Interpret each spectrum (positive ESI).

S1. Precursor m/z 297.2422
69.070 (23) <C5H9+>
81.070 (19) <C6H9+>
83.086 (22) <C6H11+>
87.044 (100) <C4H7O2+>
90.977 (43)
95.086 (26) <C7H11+>
109.101 (34) <C8H13+>
184.889 (74)
279.232 (44) <C18H31O2+>
297.241 (36) <C18H33O3+ (precursor)>
Composition C18H33O3+; not identified further. Retention time: 6.4 min.

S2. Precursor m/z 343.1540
89.060 (32)
105.034 (57) <C7H5O+>
106.037 (5)
133.086 (22)
163.075 (100) <C10H11O2+>
164.079 (10)
177.112 (5)
327.201 (11)
Composition C20H23O5+; not identified further. Class: Benzene and substituted derivatives. Retention time: 6.6 min.

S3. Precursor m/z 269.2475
69.070 (65) <C5H9+>
81.070 (21) <C6H9+>
83.086 (28) <C6H11+>
95.086 (36) <C7H11+>
109.101 (100) <C8H13+>
111.117 (25) <C8H15+>
123.117 (76) <C9H15+>
127.112 (20) <C8H15O+>
137.133 (40) <C10H17+>
149.133 (22)
Likely formula C17H32O2 ([M+H]+, ion C17H33O2+). Retention time: 6.7 min.
Chance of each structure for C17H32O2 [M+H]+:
16% CC(O)CC1C(C)(O)CCC2C(C)(C)CCCC21C
84% something else

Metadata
MS platform: Q Exactive
Study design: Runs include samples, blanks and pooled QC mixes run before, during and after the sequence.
Run type: pooled QC
Method: start of sequence
Dataset: Laboratory UC Berkeley Metabolomics
